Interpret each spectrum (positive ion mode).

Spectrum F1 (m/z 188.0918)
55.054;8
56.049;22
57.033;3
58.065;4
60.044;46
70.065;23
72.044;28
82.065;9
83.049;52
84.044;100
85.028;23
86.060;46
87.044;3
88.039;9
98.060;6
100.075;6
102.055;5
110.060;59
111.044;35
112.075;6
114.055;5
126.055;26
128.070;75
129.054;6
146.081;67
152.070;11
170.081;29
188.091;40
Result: Composition C8H14NO4+; not identified further. Class: Organooxygen compounds. May be an in-source fragment. Estimated probability 1.00. Elutes at 1.4 min.
Fragment ions: m/z 55.054 C4H7+; m/z 56.049 C3H6N+; m/z 60.044 C2H6NO+; m/z 70.065 C4H8N+; m/z 72.044 C3H6NO+; m/z 82.065 C5H8N+; m/z 83.049 C5H7O+; m/z 84.044 C4H6NO+; m/z 85.028 C4H5O2+; m/z 86.060 C4H8NO+; m/z 88.039 C3H6NO2+; m/z 98.060 C5H8NO+; m/z 100.075 C5H10NO+; m/z 102.055 C4H8NO2+; m/z 110.060 C6H8NO+; m/z 111.044 C6H7O2+; m/z 112.075 C6H10NO+; m/z 114.055 C5H8NO2+; m/z 126.055 C6H8NO2+; m/z 128.070 C6H10NO2+; m/z 129.054 C6H9O3+; m/z 146.081 C6H12NO3+; m/z 152.070 C8H10NO2+; m/z 170.081 C8H12NO3+; m/z 188.091 C8H14NO4+ precursor

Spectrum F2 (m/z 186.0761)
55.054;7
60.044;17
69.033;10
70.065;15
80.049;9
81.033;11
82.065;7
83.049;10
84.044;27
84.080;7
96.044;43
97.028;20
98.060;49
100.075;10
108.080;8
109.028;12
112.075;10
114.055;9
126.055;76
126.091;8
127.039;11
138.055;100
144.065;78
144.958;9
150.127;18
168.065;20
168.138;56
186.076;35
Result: Composition C8H12NO4+; not identified further. Estimated probability 1.00. Elutes at 1.1 min.
Fragment ions: m/z 55.054 C4H7+; m/z 60.044 C2H6NO+; m/z 69.033 C4H5O+; m/z 70.065 C4H8N+; m/z 80.049 C5H6N+; m/z 81.033 C5H5O+; m/z 82.065 C5H8N+; m/z 83.049 C5H7O+; m/z 84.044 C4H6NO+; m/z 84.080 C5H10N+; m/z 96.044 C5H6NO+; m/z 97.028 C5H5O2+; m/z 98.060 C5H8NO+; m/z 100.075 C5H10NO+; m/z 108.080 C7H10N+; m/z 109.028 C6H5O2+; m/z 112.075 C6H10NO+; m/z 114.055 C5H8NO2+; m/z 126.055 C6H8NO2+; m/z 127.039 C6H7O3+; m/z 138.055 C7H8NO2+; m/z 144.065 C6H10NO3+; m/z 168.065 C8H10NO3+; m/z 186.076 C8H12NO4+ precursor

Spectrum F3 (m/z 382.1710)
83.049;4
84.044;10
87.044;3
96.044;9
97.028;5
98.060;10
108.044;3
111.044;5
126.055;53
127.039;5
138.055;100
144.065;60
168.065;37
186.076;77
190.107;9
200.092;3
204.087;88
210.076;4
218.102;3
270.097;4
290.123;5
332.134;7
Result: C15H28NO10+; most likely C15H27NO10 as [M+H]+. No structure assigned. Class: Organooxygen compounds. Estimated probability 0.99. Elutes at 1.4 min.
Fragment ions: m/z 84.044 C4H6NO+; m/z 96.044 C5H6NO+; m/z 97.028 C5H5O2+; m/z 98.060 C5H8NO+; m/z 111.044 C6H7O2+; m/z 126.055 C6H8NO2+; m/z 127.039 C6H7O3+; m/z 138.055 C7H8NO2+; m/z 144.065 C6H10NO3+; m/z 168.065 C8H10NO3+; m/z 186.076 C8H12NO4+; m/z 190.107 C8H16NO4+; m/z 204.087 C8H14NO5+; m/z 270.097 C12H16NO6+; m/z 290.123 C12H20NO7+; m/z 332.134 C14H22NO8+

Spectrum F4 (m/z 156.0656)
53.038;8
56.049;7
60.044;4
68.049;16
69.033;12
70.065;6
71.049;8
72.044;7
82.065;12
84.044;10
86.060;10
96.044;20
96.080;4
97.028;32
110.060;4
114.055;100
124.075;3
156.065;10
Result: Composition C7H10NO3+; not identified further. Estimated probability 0.99. Elutes at 1.2 min.
Fragment ions: m/z 53.038 C4H5+; m/z 56.049 C3H6N+; m/z 60.044 C2H6NO+; m/z 68.049 C4H6N+; m/z 69.033 C4H5O+; m/z 70.065 C4H8N+; m/z 71.049 C4H7O+; m/z 72.044 C3H6NO+; m/z 82.065 C5H8N+; m/z 84.044 C4H6NO+; m/z 86.060 C4H8NO+; m/z 96.044 C5H6NO+; m/z 97.028 C5H5O2+; m/z 114.055 C5H8NO2+; m/z 156.065 C7H10NO3+ precursor

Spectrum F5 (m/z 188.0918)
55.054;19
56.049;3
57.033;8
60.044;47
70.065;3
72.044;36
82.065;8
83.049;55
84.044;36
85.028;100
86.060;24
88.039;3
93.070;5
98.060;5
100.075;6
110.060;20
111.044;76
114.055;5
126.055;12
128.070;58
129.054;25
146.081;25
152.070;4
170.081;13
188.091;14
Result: Composition C8H14NO4+; not identified further. Class: Organooxygen compounds. Estimated probability 1.00. Elutes at 1.2 min.
Fragment ions: m/z 55.054 C4H7+; m/z 57.033 C3H5O+; m/z 60.044 C2H6NO+; m/z 72.044 C3H6NO+; m/z 82.065 C5H8N+; m/z 83.049 C5H7O+; m/z 84.044 C4H6NO+; m/z 85.028 C4H5O2+; m/z 86.060 C4H8NO+; m/z 93.070 C7H9+; m/z 98.060 C5H8NO+; m/z 100.075 C5H10NO+; m/z 110.060 C6H8NO+; m/z 111.044 C6H7O2+; m/z 114.055 C5H8NO2+; m/z 126.055 C6H8NO2+; m/z 128.070 C6H10NO2+; m/z 129.054 C6H9O3+; m/z 146.081 C6H12NO3+; m/z 152.070 C8H10NO2+; m/z 170.081 C8H12NO3+; m/z 188.091 C8H14NO4+ precursor

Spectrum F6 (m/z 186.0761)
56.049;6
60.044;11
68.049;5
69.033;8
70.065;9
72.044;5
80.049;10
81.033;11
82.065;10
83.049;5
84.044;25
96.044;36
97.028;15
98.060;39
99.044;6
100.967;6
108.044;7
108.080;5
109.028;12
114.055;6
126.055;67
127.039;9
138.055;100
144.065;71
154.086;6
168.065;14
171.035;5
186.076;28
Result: Composition C8H12NO4+; not identified further. Estimated probability 1.00. Elutes at 1.2 min.
Fragment ions: m/z 56.049 C3H6N+; m/z 60.044 C2H6NO+; m/z 68.049 C4H6N+; m/z 69.033 C4H5O+; m/z 70.065 C4H8N+; m/z 72.044 C3H6NO+; m/z 80.049 C5H6N+; m/z 81.033 C5H5O+; m/z 82.065 C5H8N+; m/z 83.049 C5H7O+; m/z 84.044 C4H6NO+; m/z 96.044 C5H6NO+; m/z 97.028 C5H5O2+; m/z 98.060 C5H8NO+; m/z 99.044 C5H7O2+; m/z 108.044 C6H6NO+; m/z 108.080 C7H10N+; m/z 109.028 C6H5O2+; m/z 114.055 C5H8NO2+; m/z 126.055 C6H8NO2+; m/z 127.039 C6H7O3+; m/z 138.055 C7H8NO2+; m/z 144.065 C6H10NO3+; m/z 168.065 C8H10NO3+; m/z 186.076 C8H12NO4+ precursor

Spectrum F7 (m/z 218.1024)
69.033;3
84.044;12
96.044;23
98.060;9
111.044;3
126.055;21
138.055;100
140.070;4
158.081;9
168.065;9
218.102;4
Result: Composition C9H16NO5+; not identified further. Class: Organooxygen compounds. May be an in-source fragment. Estimated probability 1.00. Elutes at 1.1 min.
Fragment ions: m/z 84.044 C4H6NO+; m/z 96.044 C5H6NO+; m/z 98.060 C5H8NO+; m/z 126.055 C6H8NO2+; m/z 138.055 C7H8NO2+; m/z 158.081 C7H12NO3+; m/z 168.065 C8H10NO3+; m/z 218.102 C9H16NO5+ precursor

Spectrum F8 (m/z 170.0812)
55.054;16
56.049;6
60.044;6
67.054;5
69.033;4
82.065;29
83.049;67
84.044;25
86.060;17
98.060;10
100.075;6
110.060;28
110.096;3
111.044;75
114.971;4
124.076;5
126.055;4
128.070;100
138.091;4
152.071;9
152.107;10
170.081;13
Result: Composition C8H12NO3+; not identified further. Estimated probability 1.00. Elutes at 1.2 min.
Fragment ions: m/z 55.054 C4H7+; m/z 56.049 C3H6N+; m/z 60.044 C2H6NO+; m/z 67.054 C5H7+; m/z 82.065 C5H8N+; m/z 83.049 C5H7O+; m/z 84.044 C4H6NO+; m/z 86.060 C4H8NO+; m/z 98.060 C5H8NO+; m/z 100.075 C5H10NO+; m/z 110.060 C6H8NO+; m/z 111.044 C6H7O2+; m/z 124.076 C7H10NO+; m/z 128.070 C6H10NO2+; m/z 152.071 C8H10NO2+; m/z 170.081 C8H12NO3+ precursor

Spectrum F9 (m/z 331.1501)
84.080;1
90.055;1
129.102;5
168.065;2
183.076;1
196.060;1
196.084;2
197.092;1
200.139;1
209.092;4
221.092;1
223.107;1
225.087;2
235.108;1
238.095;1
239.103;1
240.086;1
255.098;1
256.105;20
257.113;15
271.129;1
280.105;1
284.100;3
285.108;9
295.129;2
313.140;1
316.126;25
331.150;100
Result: C14H23N2O7+; most likely C14H22N2O7 as [M+H]+. No structure assigned. Class: Carboxylic acids and derivatives. Estimated probability 0.99. Elutes at 1.2 min.
Fragment ions: m/z 84.080 C5H10N+; m/z 90.055 C3H8NO2+; m/z 129.102 C6H13N2O+; m/z 168.065 C8H10NO3+; m/z 197.092 C9H13N2O3+; m/z 209.092 C10H13N2O3+; m/z 221.092 C11H13N2O3+; m/z 225.087 C10H13N2O4+; m/z 235.108 C12H15N2O3+; m/z 256.105 C11H16N2O5+•; m/z 257.113 C11H17N2O5+; m/z 284.100 C12H16N2O6+•; m/z 285.108 C12H17N2O6+; m/z 295.129 C14H19N2O5+; m/z 313.140 C14H21N2O6+; m/z 316.126 C13H20N2O7+•; m/z 331.150 C14H23N2O7+ precursor

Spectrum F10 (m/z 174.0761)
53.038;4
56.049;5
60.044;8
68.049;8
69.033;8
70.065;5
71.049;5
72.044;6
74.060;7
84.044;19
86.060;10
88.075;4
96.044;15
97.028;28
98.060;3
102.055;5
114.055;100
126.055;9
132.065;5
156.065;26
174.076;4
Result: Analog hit: Glucosaminate | NC(C(=O)O)C(O)C(O)C(O)CO | [M+H-2H2O]+ | delta +14.0157 | +CH2. Ion formula C7H12NO4+. The scaffold is a hypothesis. Elutes at 1.3 min.
Fragment ions: m/z 53.038 C4H5+; m/z 56.049 C3H6N+; m/z 60.044 C2H6NO+; m/z 68.049 C4H6N+; m/z 69.033 C4H5O+; m/z 70.065 C4H8N+; m/z 71.049 C4H7O+; m/z 72.044 C3H6NO+; m/z 74.060 C3H8NO+; m/z 84.044 C4H6NO+; m/z 86.060 C4H8NO+; m/z 96.044 C5H6NO+; m/z 97.028 C5H5O2+; m/z 98.060 C5H8NO+; m/z 102.055 C4H8NO2+; m/z 114.055 C5H8NO2+; m/z 126.055 C6H8NO2+; m/z 132.065 C5H10NO3+; m/z 156.065 C7H10NO3+; m/z 174.076 C7H12NO4+ precursor

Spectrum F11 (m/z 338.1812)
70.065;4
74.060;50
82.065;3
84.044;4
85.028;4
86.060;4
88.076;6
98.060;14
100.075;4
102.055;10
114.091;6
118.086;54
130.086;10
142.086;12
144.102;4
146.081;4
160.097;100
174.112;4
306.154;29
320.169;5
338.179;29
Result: Composition C14H28NO8+; not identified further. Class: Organooxygen compounds. Estimated probability 1.00. Elutes at 1.4 min.
Fragment ions: m/z 74.060 C3H8NO+; m/z 86.060 C4H8NO+; m/z 88.076 C4H10NO+; m/z 98.060 C5H8NO+; m/z 100.075 C5H10NO+; m/z 102.055 C4H8NO2+; m/z 114.091 C6H12NO+; m/z 118.086 C5H12NO2+; m/z 130.086 C6H12NO2+; m/z 142.086 C7H12NO2+; m/z 160.097 C7H14NO3+; m/z 306.154 C13H24NO7+; m/z 320.169 C14H26NO7+; m/z 338.179 C14H28NO8+ precursor

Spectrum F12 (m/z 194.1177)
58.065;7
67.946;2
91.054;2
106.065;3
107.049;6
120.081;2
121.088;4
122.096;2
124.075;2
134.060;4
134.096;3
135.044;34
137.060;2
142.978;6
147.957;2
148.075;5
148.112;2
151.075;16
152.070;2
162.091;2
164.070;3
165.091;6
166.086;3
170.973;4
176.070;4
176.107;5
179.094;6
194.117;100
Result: Composition C11H16NO2+; not identified further. Estimated probability 0.99. Elutes at 1.4 min.
Fragment ions: m/z 58.065 C3H8N+; m/z 91.054 C7H7+; m/z 106.065 C7H8N+; m/z 107.049 C7H7O+; m/z 120.081 C8H10N+; m/z 121.088 C8H11N+•; m/z 122.096 C8H12N+; m/z 124.075 C7H10NO+; m/z 134.060 C8H8NO+; m/z 134.096 C9H12N+; m/z 135.044 C8H7O2+; m/z 137.060 C8H9O2+; m/z 148.075 C9H10NO+; m/z 148.112 C10H14N+; m/z 151.075 C9H11O2+; m/z 152.070 C8H10NO2+; m/z 162.091 C10H12NO+; m/z 164.070 C9H10NO2+; m/z 165.091 C10H13O2+; m/z 166.086 C9H12NO2+; m/z 176.107 C11H14NO+; m/z 179.094 C10H13NO2+•; m/z 194.117 C11H16NO2+ precursor
Structure candidates for C11H15NO2 [M+H]+, most likely first: Corypalline, COc1cc2c(cc1O)CN(C)CC2, p=7%; 7-methoxy-2-methyl-3,4-dihydro-1H-isoquinolin-6-ol, COc1cc2c(cc1O)CCN(C)C2, p=6%; not listed, p=87%

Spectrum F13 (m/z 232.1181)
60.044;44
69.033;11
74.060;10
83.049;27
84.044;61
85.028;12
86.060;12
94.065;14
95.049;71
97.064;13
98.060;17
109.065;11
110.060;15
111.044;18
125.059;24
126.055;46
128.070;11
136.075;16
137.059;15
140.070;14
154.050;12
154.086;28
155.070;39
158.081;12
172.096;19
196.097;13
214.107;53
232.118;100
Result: Composition C10H18NO5+; not identified further. Estimated probability 1.00. Elutes at 1.1 min.
Fragment ions: m/z 60.044 C2H6NO+; m/z 69.033 C4H5O+; m/z 74.060 C3H8NO+; m/z 83.049 C5H7O+; m/z 84.044 C4H6NO+; m/z 85.028 C4H5O2+; m/z 86.060 C4H8NO+; m/z 94.065 C6H8N+; m/z 95.049 C6H7O+; m/z 97.064 C6H9O+; m/z 98.060 C5H8NO+; m/z 109.065 C7H9O+; m/z 110.060 C6H8NO+; m/z 111.044 C6H7O2+; m/z 125.059 C7H9O2+; m/z 126.055 C6H8NO2+; m/z 128.070 C6H10NO2+; m/z 136.075 C8H10NO+; m/z 137.059 C8H9O2+; m/z 140.070 C7H10NO2+; m/z 154.050 C7H8NO3+; m/z 154.086 C8H12NO2+; m/z 155.070 C8H11O3+; m/z 158.081 C7H12NO3+; m/z 172.096 C8H14NO3+; m/z 196.097 C10H14NO3+; m/z 214.107 C10H16NO4+; m/z 232.118 C10H18NO5+ precursor

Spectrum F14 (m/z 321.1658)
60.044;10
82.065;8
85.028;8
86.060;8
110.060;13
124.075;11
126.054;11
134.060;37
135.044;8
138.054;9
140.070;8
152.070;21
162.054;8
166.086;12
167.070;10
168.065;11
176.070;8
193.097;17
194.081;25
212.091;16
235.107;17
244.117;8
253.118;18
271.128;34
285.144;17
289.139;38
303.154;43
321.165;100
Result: C13H25N2O7+; most likely C13H24N2O7 as [M+H]+. No structure assigned. Estimated probability 0.96. Elutes at 1.1 min.
Fragment ions: m/z 60.044 C2H6NO+; m/z 82.065 C5H8N+; m/z 85.028 C4H5O2+; m/z 86.060 C4H8NO+; m/z 110.060 C6H8NO+; m/z 124.075 C7H10NO+; m/z 126.054 C6H8NO2+; m/z 134.060 C8H8NO+; m/z 135.044 C8H7O2+; m/z 138.054 C7H8NO2+; m/z 140.070 C7H10NO2+; m/z 152.070 C8H10NO2+; m/z 162.054 C9H8NO2+; m/z 166.086 C9H12NO2+; m/z 167.070 C9H11O3+; m/z 168.065 C8H10NO3+; m/z 176.070 C10H10NO2+; m/z 193.097 C10H13N2O2+; m/z 194.081 C10H12NO3+; m/z 212.091 C10H14NO4+; m/z 235.107 C12H15N2O3+; m/z 244.117 C11H18NO5+; m/z 253.118 C12H17N2O4+; m/z 271.128 C12H19N2O5+; m/z 285.144 C13H21N2O5+; m/z 289.139 C12H21N2O6+; m/z 303.154 C13H23N2O6+; m/z 321.165 C13H25N2O7+ precursor

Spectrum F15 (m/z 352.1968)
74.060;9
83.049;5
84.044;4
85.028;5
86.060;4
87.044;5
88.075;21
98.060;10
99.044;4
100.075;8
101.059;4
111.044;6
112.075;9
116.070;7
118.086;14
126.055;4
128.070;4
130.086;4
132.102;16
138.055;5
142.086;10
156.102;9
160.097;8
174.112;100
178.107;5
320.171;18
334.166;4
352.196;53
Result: Composition C15H30NO8+; not identified further. Class: Organooxygen compounds. Estimated probability 0.99. Elutes at 1.4 min.
Fragment ions: m/z 74.060 C3H8NO+; m/z 83.049 C5H7O+; m/z 85.028 C4H5O2+; m/z 87.044 C4H7O2+; m/z 88.075 C4H10NO+; m/z 98.060 C5H8NO+; m/z 100.075 C5H10NO+; m/z 101.059 C5H9O2+; m/z 111.044 C6H7O2+; m/z 112.075 C6H10NO+; m/z 116.070 C5H10NO2+; m/z 118.086 C5H12NO2+; m/z 130.086 C6H12NO2+; m/z 132.102 C6H14NO2+; m/z 138.055 C7H8NO2+; m/z 142.086 C7H12NO2+; m/z 156.102 C8H14NO2+; m/z 160.097 C7H14NO3+; m/z 174.112 C8H16NO3+; m/z 178.107 C7H16NO4+; m/z 320.171 C14H26NO7+; m/z 352.196 C15H30NO8+ precursor

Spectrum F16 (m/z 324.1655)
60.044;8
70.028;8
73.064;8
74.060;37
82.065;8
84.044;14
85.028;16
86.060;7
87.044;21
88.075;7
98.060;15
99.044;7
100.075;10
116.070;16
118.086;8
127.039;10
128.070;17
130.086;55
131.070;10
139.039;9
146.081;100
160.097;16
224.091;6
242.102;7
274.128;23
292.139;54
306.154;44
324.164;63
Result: Composition C13H26NO8+; not identified further. Class: Organooxygen compounds. Estimated probability 1.00. Elutes at 1.1 min.
Fragment ions: m/z 60.044 C2H6NO+; m/z 70.028 C3H4NO+; m/z 73.064 C4H9O+; m/z 74.060 C3H8NO+; m/z 82.065 C5H8N+; m/z 84.044 C4H6NO+; m/z 85.028 C4H5O2+; m/z 86.060 C4H8NO+; m/z 87.044 C4H7O2+; m/z 88.075 C4H10NO+; m/z 98.060 C5H8NO+; m/z 99.044 C5H7O2+; m/z 100.075 C5H10NO+; m/z 116.070 C5H10NO2+; m/z 118.086 C5H12NO2+; m/z 127.039 C6H7O3+; m/z 128.070 C6H10NO2+; m/z 130.086 C6H12NO2+; m/z 131.070 C6H11O3+; m/z 139.039 C7H7O3+; m/z 146.081 C6H12NO3+; m/z 160.097 C7H14NO3+; m/z 224.091 C11H14NO4+; m/z 242.102 C11H16NO5+; m/z 274.128 C12H20NO6+; m/z 292.139 C12H22NO7+; m/z 306.154 C13H24NO7+; m/z 324.164 C13H26NO8+ precursor

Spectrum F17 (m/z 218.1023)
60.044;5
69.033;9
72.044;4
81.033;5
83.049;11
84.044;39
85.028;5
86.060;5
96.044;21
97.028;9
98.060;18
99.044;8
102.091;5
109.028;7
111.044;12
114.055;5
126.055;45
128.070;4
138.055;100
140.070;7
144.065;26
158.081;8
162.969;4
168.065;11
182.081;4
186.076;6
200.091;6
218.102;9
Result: Composition C9H16NO5+; not identified further. Estimated probability 1.00. Elutes at 1.3 min.
Fragment ions: m/z 60.044 C2H6NO+; m/z 69.033 C4H5O+; m/z 72.044 C3H6NO+; m/z 81.033 C5H5O+; m/z 83.049 C5H7O+; m/z 84.044 C4H6NO+; m/z 85.028 C4H5O2+; m/z 86.060 C4H8NO+; m/z 96.044 C5H6NO+; m/z 97.028 C5H5O2+; m/z 98.060 C5H8NO+; m/z 99.044 C5H7O2+; m/z 102.091 C5H12NO+; m/z 109.028 C6H5O2+; m/z 111.044 C6H7O2+; m/z 114.055 C5H8NO2+; m/z 126.055 C6H8NO2+; m/z 128.070 C6H10NO2+; m/z 138.055 C7H8NO2+; m/z 140.070 C7H10NO2+; m/z 144.065 C6H10NO3+; m/z 158.081 C7H12NO3+; m/z 168.065 C8H10NO3+; m/z 182.081 C9H12NO3+; m/z 186.076 C8H12NO4+; m/z 200.091 C9H14NO4+; m/z 218.102 C9H16NO5+ precursor

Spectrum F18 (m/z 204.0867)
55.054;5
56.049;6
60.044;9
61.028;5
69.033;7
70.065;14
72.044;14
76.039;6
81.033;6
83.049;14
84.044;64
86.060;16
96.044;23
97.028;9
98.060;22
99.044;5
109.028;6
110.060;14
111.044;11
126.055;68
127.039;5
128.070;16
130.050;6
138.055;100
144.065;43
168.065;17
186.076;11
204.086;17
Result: Composition C8H14NO5+; not identified further. Class: Organooxygen compounds. Estimated probability 1.00. Elutes at 1.4 min.
Fragment ions: m/z 55.054 C4H7+; m/z 56.049 C3H6N+; m/z 60.044 C2H6NO+; m/z 61.028 C2H5O2+; m/z 69.033 C4H5O+; m/z 70.065 C4H8N+; m/z 72.044 C3H6NO+; m/z 76.039 C2H6NO2+; m/z 81.033 C5H5O+; m/z 83.049 C5H7O+; m/z 84.044 C4H6NO+; m/z 86.060 C4H8NO+; m/z 96.044 C5H6NO+; m/z 97.028 C5H5O2+; m/z 98.060 C5H8NO+; m/z 99.044 C5H7O2+; m/z 109.028 C6H5O2+; m/z 110.060 C6H8NO+; m/z 111.044 C6H7O2+; m/z 126.055 C6H8NO2+; m/z 127.039 C6H7O3+; m/z 128.070 C6H10NO2+; m/z 130.050 C5H8NO3+; m/z 138.055 C7H8NO2+; m/z 144.065 C6H10NO3+; m/z 168.065 C8H10NO3+; m/z 186.076 C8H12NO4+; m/z 204.086 C8H14NO5+ precursor

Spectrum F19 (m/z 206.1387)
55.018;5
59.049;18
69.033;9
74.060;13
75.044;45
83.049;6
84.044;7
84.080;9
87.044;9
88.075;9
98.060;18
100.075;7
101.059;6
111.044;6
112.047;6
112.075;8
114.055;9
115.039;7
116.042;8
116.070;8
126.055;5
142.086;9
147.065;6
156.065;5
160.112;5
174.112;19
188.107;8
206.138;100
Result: Composition C9H20NO4+; not identified further. Estimated probability 0.98. Elutes at 1.1 min.
Fragment ions: m/z 55.018 C3H3O+; m/z 59.049 C3H7O+; m/z 69.033 C4H5O+; m/z 74.060 C3H8NO+; m/z 75.044 C3H7O2+; m/z 83.049 C5H7O+; m/z 84.044 C4H6NO+; m/z 84.080 C5H10N+; m/z 87.044 C4H7O2+; m/z 88.075 C4H10NO+; m/z 98.060 C5H8NO+; m/z 100.075 C5H10NO+; m/z 101.059 C5H9O2+; m/z 111.044 C6H7O2+; m/z 112.075 C6H10NO+; m/z 116.070 C5H10NO2+; m/z 126.055 C6H8NO2+; m/z 142.086 C7H12NO2+; m/z 147.065 C6H11O4+; m/z 174.112 C8H16NO3+; m/z 206.138 C9H20NO4+ precursor

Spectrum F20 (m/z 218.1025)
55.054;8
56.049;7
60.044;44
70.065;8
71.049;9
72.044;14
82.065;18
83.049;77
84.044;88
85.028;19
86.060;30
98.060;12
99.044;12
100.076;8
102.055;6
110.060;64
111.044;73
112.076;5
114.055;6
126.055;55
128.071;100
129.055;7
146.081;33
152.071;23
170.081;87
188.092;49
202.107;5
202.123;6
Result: Composition C9H16NO5+; not identified further. May be an in-source fragment. Estimated probability 1.00. Elutes at 1.4 min.
Fragment ions: m/z 55.054 C4H7+; m/z 56.049 C3H6N+; m/z 60.044 C2H6NO+; m/z 70.065 C4H8N+; m/z 71.049 C4H7O+; m/z 72.044 C3H6NO+; m/z 82.065 C5H8N+; m/z 83.049 C5H7O+; m/z 84.044 C4H6NO+; m/z 85.028 C4H5O2+; m/z 86.060 C4H8NO+; m/z 98.060 C5H8NO+; m/z 99.044 C5H7O2+; m/z 100.076 C5H10NO+; m/z 102.055 C4H8NO2+; m/z 110.060 C6H8NO+; m/z 111.044 C6H7O2+; m/z 112.076 C6H10NO+; m/z 114.055 C5H8NO2+; m/z 126.055 C6H8NO2+; m/z 128.071 C6H10NO2+; m/z 129.055 C6H9O3+; m/z 146.081 C6H12NO3+; m/z 152.071 C8H10NO2+; m/z 170.081 C8H12NO3+; m/z 188.092 C8H14NO4+

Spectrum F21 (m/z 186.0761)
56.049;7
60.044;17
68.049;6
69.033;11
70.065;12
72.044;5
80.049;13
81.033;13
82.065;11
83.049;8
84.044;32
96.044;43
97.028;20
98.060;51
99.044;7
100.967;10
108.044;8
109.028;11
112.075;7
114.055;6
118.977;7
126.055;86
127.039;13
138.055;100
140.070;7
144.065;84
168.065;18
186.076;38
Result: Composition C8H12NO4+; not identified further. Estimated probability 1.00. Elutes at 1.3 min.
Fragment ions: m/z 56.049 C3H6N+; m/z 60.044 C2H6NO+; m/z 68.049 C4H6N+; m/z 69.033 C4H5O+; m/z 70.065 C4H8N+; m/z 72.044 C3H6NO+; m/z 80.049 C5H6N+; m/z 81.033 C5H5O+; m/z 82.065 C5H8N+; m/z 83.049 C5H7O+; m/z 84.044 C4H6NO+; m/z 96.044 C5H6NO+; m/z 97.028 C5H5O2+; m/z 98.060 C5H8NO+; m/z 99.044 C5H7O2+; m/z 108.044 C6H6NO+; m/z 109.028 C6H5O2+; m/z 112.075 C6H10NO+; m/z 114.055 C5H8NO2+; m/z 126.055 C6H8NO2+; m/z 127.039 C6H7O3+; m/z 138.055 C7H8NO2+; m/z 140.070 C7H10NO2+; m/z 144.065 C6H10NO3+; m/z 168.065 C8H10NO3+; m/z 186.076 C8H12NO4+ precursor

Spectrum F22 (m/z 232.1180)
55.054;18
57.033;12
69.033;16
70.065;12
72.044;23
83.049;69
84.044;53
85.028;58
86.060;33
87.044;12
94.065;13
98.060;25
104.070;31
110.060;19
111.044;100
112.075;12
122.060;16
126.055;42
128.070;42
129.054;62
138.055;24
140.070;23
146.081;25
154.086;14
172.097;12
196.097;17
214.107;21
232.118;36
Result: Composition C10H18NO5+; not identified further. Estimated probability 1.00. Elutes at 1.4 min.
Fragment ions: m/z 55.054 C4H7+; m/z 57.033 C3H5O+; m/z 69.033 C4H5O+; m/z 70.065 C4H8N+; m/z 72.044 C3H6NO+; m/z 83.049 C5H7O+; m/z 84.044 C4H6NO+; m/z 85.028 C4H5O2+; m/z 86.060 C4H8NO+; m/z 87.044 C4H7O2+; m/z 94.065 C6H8N+; m/z 98.060 C5H8NO+; m/z 104.070 C4H10NO2+; m/z 110.060 C6H8NO+; m/z 111.044 C6H7O2+; m/z 112.075 C6H10NO+; m/z 122.060 C7H8NO+; m/z 126.055 C6H8NO2+; m/z 128.070 C6H10NO2+; m/z 129.054 C6H9O3+; m/z 138.055 C7H8NO2+; m/z 140.070 C7H10NO2+; m/z 146.081 C6H12NO3+; m/z 154.086 C8H12NO2+; m/z 172.097 C8H14NO3+; m/z 196.097 C10H14NO3+; m/z 214.107 C10H16NO4+; m/z 232.118 C10H18NO5+ precursor

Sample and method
Mass spectrometer: Orbitrap Fusion Lumos
Material: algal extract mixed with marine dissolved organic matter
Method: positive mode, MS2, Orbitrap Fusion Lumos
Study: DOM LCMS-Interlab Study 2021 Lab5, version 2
